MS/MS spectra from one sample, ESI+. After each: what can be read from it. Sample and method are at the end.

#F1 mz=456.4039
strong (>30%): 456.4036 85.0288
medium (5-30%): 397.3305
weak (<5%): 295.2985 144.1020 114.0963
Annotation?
acylcarnitine; CAR 20:0; C27H53NO4; [M+H]+. It comes off at 227 s. CE 25.
Assigned peaks: 456.4036 = precursor | 397.3305 = C24H45O4+ | 85.0288 = C4H5O2+

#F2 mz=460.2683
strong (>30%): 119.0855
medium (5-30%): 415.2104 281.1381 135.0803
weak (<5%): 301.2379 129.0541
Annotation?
Level 4: C26H38NO6+. It comes off at 237 s. CE 25.
Assigned peaks: 415.2104 = C24H31O6+ | 281.1381 = C15H21O5+ | 135.0803 = C9H11O+ | 119.0855 = C9H11+

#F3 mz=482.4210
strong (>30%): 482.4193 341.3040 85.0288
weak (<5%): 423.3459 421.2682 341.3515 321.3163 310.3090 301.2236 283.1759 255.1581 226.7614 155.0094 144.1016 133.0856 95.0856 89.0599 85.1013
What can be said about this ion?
acylcarnitine; CAR 22:1; C29H55NO4; [M+H]+. It comes off at 239 s. CE 25.
Assigned peaks: 482.4193 = precursor | 423.3459 = C26H47O4+ | 144.1016 = C7H14NO2+ | 85.0288 = C4H5O2+

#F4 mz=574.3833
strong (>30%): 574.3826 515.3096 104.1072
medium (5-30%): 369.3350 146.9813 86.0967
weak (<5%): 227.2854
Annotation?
C28H58NNaO7P+; most likely C28H58NO7P as [M+Na]+. No structure assigned. (p = 0.98). It comes off at 247 s. CE 25.
Assigned peaks: 574.3826 = precursor | 515.3096 = C25H49NaO7P+ | 146.9813 = C2H5NaO4P+ | 104.1072 = C5H14NO+ | 86.0967 = C5H12N+

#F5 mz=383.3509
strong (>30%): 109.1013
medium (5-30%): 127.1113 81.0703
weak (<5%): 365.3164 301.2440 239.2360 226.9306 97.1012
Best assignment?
The ion is C24H47O3+. (p = 1.00). It comes off at 252 s. CE 25.
Assigned peaks: 127.1113 = C8H15O+ | 109.1013 = C8H13+ | 81.0703 = C6H9+

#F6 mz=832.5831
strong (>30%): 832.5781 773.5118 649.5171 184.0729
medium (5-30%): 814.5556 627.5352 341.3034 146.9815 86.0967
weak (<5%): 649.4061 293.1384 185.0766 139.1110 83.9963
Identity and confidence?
The ion is C46H84NNaO8P+. (p = 0.97). It comes off at 252 s. CE 25.
Assigned peaks: 832.5781 = precursor | 773.5118 = C43H75NaO8P+ | 146.9815 = C2H5NaO4P+ | 86.0967 = C5H12N+

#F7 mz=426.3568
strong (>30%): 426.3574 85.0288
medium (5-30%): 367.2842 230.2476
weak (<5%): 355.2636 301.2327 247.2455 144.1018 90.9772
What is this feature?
Fragments are those of a acylcarnitine. Mass fits CAR 18:1, C25H47NO4, as [M+H]+. It comes off at 254 s. CE 25.
Assigned peaks: 426.3574 = precursor | 367.2842 = C22H39O4+ | 230.2476 = C14H32NO+ | 144.1018 = C7H14NO2+ | 85.0288 = C4H5O2+

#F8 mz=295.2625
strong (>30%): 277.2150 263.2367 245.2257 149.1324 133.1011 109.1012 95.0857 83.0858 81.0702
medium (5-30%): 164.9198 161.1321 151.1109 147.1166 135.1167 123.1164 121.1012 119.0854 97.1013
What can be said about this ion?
The ion is C19H35O2+. Class: Fatty Acyls. (p = 0.99). It comes off at 281 s. CE 25.
Assigned peaks: 263.2367 = C18H31O+ | 245.2257 = C18H29+ | 161.1321 = C12H17+ | 149.1324 = C11H17+ | 147.1166 = C11H15+ | 135.1167 = C10H15+ | 133.1011 = C10H13+ | 123.1164 = C9H15+ | 121.1012 = C9H13+ | 119.0854 = C9H11+ | 109.1012 = C8H13+ | 97.1013 = C7H13+ | 95.0857 = C7H11+ | 83.0858 = C6H11+ | 81.0702 = C6H9+

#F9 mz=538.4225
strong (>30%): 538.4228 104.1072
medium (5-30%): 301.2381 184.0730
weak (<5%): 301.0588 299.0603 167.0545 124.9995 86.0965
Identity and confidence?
C28H61NO6P+; most likely C28H60NO6P as [M+H]+. No structure assigned. (p = 0.96). It comes off at 282 s. CE 25.
Assigned peaks: 538.4228 = precursor | 184.0730 = C5H15NO4P+ | 104.1072 = C5H14NO+ | 86.0965 = C5H12N+

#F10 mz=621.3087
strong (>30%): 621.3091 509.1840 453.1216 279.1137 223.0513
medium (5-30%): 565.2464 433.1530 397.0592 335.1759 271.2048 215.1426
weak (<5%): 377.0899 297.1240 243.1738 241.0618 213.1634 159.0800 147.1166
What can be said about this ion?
C33H51O7P2+; most likely C33H50O7P2 as [M+H]+. No structure assigned. Class: Benzene and substituted derivatives. (p = 0.96). It comes off at 292 s. CE 25.
Structure candidates for C33H50O7P2 [M+H]+, most likely first: CC(C)(C)c1ccc(OP2OCC3(CO2)COP(=O)(Oc2ccc(C(C)(C)C)cc2C(C)(C)C)OC3)c(C(C)(C)C)c1 (0.30) | CC(C)(C)c1ccc(OP2(=O)OCC3(CO2)COP(=O)(c2ccc(C(C)(C)C)cc2C(C)(C)C)OC3)c(C(C)(C)C)c1 (in silico) (0.04) | other (0.66)
Assigned peaks: 621.3091 = precursor | 565.2464 = C29H43O7P2+ | 509.1840 = C25H35O7P2+ | 453.1216 = C21H27O7P2+ | 433.1530 = C19H31O7P2+ | 397.0592 = C17H19O7P2+ | 335.1759 = C12H33O6P2+ | 243.1738 = C17H23O+ | 241.0618 = C11H14O4P+ | 223.0513 = C11H12O3P+ | 215.1426 = C15H19O+ | 213.1634 = C16H21+

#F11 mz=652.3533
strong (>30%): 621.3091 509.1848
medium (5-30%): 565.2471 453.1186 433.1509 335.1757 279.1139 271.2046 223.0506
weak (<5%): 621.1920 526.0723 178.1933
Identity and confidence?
Formula C36H42FN9O2 ([M+H]+), rings plus double bonds: 20. No structure assigned. It comes off at 295 s. CE 25.
Assigned peaks: 621.3091 = C35H38FN8O2+ | 565.2471 = C31H30FN8O2+ | 509.1848 = C27H22FN8O2+ | 433.1509 = C24H17N8O+ | 279.1139 = C17H15N2O2+ | 271.2046 = C12H24FN6+ | 223.0506 = C13H7N2O2+

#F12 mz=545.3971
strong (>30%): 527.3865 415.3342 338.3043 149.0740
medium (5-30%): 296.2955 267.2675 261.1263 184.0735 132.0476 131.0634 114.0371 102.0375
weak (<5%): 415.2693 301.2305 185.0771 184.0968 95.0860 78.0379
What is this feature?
C29H57N2O5S+; most likely C29H56N2O5S as [M+H]+. No structure assigned. (p = 0.93). It comes off at 302 s. CE 25.
Structure candidates for C29H56N2O5S [M+H]+, most likely first: CCCCCCCCCCCCCCCCCC(=O)SCCNC(=O)CCNC(=O)C(O)C(C)(C)CO (in silico) (0.21) | other (0.79)
Assigned peaks: 527.3865 = C29H55N2O4S+ | 296.2955 = C19H38NO+ | 267.2675 = C18H35O+ | 261.1263 = C11H21N2O3S+ | 149.0740 = C5H13N2OS+ | 132.0476 = C5H10NOS+ | 131.0634 = C5H11N2S+ | 114.0371 = C5H8NS+ | 102.0375 = C4H8NS+

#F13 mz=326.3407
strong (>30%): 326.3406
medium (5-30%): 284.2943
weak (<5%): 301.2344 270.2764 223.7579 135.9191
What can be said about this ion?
The ion is C21H44NO+. (p = 0.97). It comes off at 320 s. CE 25.
Structure candidates for C21H43NO [M+H]+, most likely first: N-propan-2-yloctadecanamide, CCCCCCCCCCCCCCCCCC(=O)NC(C)C (0.11) | 16-methyl-N-propan-2-ylheptadecanamide, CC(C)CCCCCCCCCCCCCCC(=O)NC(C)C (0.04) | other (0.85)
Assigned peaks: 326.3406 = precursor | 284.2943 = C18H38NO+

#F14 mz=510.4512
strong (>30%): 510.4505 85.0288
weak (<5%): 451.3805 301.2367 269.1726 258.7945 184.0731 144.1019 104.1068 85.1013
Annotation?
Fragments are those of a acylcarnitine. Mass fits CAR 24:1, C31H59NO4, as [M+H]+. It comes off at 324 s. CE 25.
Assigned peaks: 510.4505 = precursor | 451.3805 = C28H51O4+ | 85.1013 = C6H13+ | 85.0288 = C4H5O2+

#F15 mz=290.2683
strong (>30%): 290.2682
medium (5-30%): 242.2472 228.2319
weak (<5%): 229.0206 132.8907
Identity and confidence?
The ion is C16H36NO3+. (p = 0.93). It comes off at 328 s. CE 25.
Structure candidates, most likely first: N,N-bis(2-hydroxyethyl)dodecan-1-amine oxide, CCCCCCCCCCCC[N+]([O-])(CCO)CCO as [M+H]+ (0.11) | dodecyl-hydroxy-bis(2-hydroxyethyl)azanium, CCCCCCCCCCCC[N+](O)(CCO)CCO as [M]+ (0.05) | other (0.84)
Assigned peaks: 290.2682 = precursor | 242.2472 = C15H32NO+ | 228.2319 = C14H30NO+

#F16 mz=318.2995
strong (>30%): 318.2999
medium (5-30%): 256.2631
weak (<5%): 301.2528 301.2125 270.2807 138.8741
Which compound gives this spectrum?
The ion is C18H40NO3+. (p = 0.99). It comes off at 335 s. CE 25.
Assigned peaks: 318.2999 = precursor | 270.2807 = C17H36NO+ | 256.2631 = C16H34NO+

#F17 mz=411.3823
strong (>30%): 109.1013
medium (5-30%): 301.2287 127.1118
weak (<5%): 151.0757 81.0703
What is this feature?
The ion is C26H51O3+. Class: Fatty Acyls. (p = 1.00). It comes off at 348 s. CE 25.
Assigned peaks: 127.1118 = C8H15O+ | 109.1013 = C8H13+

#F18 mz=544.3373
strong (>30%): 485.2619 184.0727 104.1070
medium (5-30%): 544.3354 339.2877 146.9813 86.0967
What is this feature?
The ion is C26H52NNaO7P+. Class: Glycerophospholipids. (p = 1.00). It comes off at 351 s. CE 25.
Assigned peaks: 544.3354 = precursor | 339.2877 = C19H40NaO3+ | 146.9813 = C2H5NaO4P+ | 104.1070 = C5H14NO+ | 86.0967 = C5H12N+

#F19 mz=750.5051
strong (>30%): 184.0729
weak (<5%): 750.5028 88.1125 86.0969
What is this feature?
phosphatidylcholine; PC 34:6; C42H72NO8P; [M+H]+. It comes off at 353 s. CE 25.
Assigned peaks: 750.5028 = precursor | 184.0729 = C5H15NO4P+ | 88.1125 = C5H14N+ | 86.0969 = C5H12N+

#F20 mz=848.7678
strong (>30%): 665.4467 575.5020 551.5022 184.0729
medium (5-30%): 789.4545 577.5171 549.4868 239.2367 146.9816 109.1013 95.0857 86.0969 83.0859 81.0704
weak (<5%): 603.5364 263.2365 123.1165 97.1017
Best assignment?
Precursor ion composition C53H102NO6+; no structure assigned. It comes off at 359 s. CE 25.
Assigned peaks: 603.5364 = C39H71O4+ | 575.5020 = C37H67O4+ | 551.5022 = C35H67O4+ | 549.4868 = C35H65O4+ | 263.2365 = C18H31O+ | 239.2367 = C16H31O+ | 184.0729 = C9H12O4+• | 123.1165 = C9H15+ | 109.1013 = C8H13+ | 97.1017 = C7H13+ | 95.0857 = C7H11+ | 86.0969 = C5H12N+ | 83.0859 = C6H11+ | 81.0704 = C6H9+

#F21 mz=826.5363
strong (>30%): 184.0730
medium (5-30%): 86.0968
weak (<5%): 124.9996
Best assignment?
Lipid PC 40:10 (C48H76NO8P, [M+H]+); chains and positions are not fixed. (p = 0.99). It comes off at 361 s. CE 25.
Assigned peaks: 184.0730 = C5H15NO4P+ | 86.0968 = C5H12N+

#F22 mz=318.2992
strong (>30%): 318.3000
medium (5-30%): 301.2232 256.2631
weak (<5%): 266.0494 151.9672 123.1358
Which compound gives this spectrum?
The ion is C18H40NO3+. (p = 0.92). It comes off at 368 s. CE 25.
Assigned peaks: 318.3000 = precursor | 256.2631 = C16H34NO+

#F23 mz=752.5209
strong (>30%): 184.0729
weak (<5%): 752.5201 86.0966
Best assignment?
Level 3: PC 34:5 | C42H74NO8P | [M+H]+. Only the total of carbons and double bonds is known. It comes off at 370 s. CE 25.
Assigned peaks: 752.5201 = precursor | 184.0729 = C5H15NO4P+

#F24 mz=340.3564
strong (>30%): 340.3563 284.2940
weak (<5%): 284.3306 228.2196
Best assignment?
The ion is C22H46NO+. (p = 0.98). It comes off at 372 s. CE 25.
Assigned peaks: 340.3563 = precursor | 284.2940 = C18H38NO+

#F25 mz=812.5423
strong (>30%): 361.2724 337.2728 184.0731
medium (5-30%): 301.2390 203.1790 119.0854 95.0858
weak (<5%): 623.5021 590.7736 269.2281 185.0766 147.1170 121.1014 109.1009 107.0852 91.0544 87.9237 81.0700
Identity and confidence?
C44H79NO10P+; most likely C44H78NO10P as [M+H]+. No structure assigned. Class: Glycerophospholipids. (p = 0.95). It comes off at 374 s. CE 25.
Assigned peaks: 337.2728 = C21H37O3+ | 301.2390 = C17H33O4+ | 203.1790 = C15H23+ | 184.0731 = C5H15NO4P+ | 119.0854 = C9H11+ | 95.0858 = C7H11+ | 81.0700 = C6H9+

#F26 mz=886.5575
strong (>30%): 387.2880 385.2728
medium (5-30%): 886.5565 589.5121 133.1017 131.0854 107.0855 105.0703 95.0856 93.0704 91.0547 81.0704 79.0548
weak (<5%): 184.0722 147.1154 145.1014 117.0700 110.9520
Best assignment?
The ion is C50H81NO10P+. Class: Glycerophospholipids. (p = 0.99). It comes off at 378 s. CE 25.
Assigned peaks: 886.5565 = precursor | 145.1014 = C11H13+ | 133.1017 = C10H13+ | 131.0854 = C10H11+ | 117.0700 = C9H9+ | 107.0855 = C8H11+ | 105.0703 = C8H9+ | 95.0856 = C7H11+ | 93.0704 = C7H9+ | 91.0547 = C7H7+ | 81.0704 = C6H9+ | 79.0548 = C6H7+

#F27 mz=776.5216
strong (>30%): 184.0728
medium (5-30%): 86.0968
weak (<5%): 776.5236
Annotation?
C44H75NO8P+; most likely C44H74NO8P as [M+H]+. No structure assigned. (p = 0.98). It comes off at 379 s. CE 25.
Assigned peaks: 776.5236 = precursor | 184.0728 = C5H15NO4P+ | 86.0968 = C5H12N+

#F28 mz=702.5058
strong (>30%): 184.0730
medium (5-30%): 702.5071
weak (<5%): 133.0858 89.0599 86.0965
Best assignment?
phosphatidylcholine; PC 30:2; C38H72NO8P; [M+H]+. It comes off at 384 s. CE 25.
Assigned peaks: 702.5071 = precursor | 184.0730 = C5H15NO4P+

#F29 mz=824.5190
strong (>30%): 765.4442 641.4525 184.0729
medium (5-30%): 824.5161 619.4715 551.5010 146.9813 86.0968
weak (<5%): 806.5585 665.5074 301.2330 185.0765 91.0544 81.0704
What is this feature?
C46H76NNaO8P+; most likely C46H76NO8P as [M+Na]+. No structure assigned. Class: Glycerophospholipids. (p = 0.96). It comes off at 387 s. CE 25.
Assigned peaks: 824.5161 = precursor | 551.5010 = C33H68NaO4+ | 146.9813 = C2H5NaO4P+ | 86.0968 = C5H12N+

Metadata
Organism or sample type: Mus musculus
Mass spectrometer: Thermo Q Exactive Plus Orbitrap
Method: positive mode, reversed phase C18
Material: liver
Treatment: 24 h fasting then N-acetylcysteine
Genotype: wild type
Time: 3 h NAC
Sample: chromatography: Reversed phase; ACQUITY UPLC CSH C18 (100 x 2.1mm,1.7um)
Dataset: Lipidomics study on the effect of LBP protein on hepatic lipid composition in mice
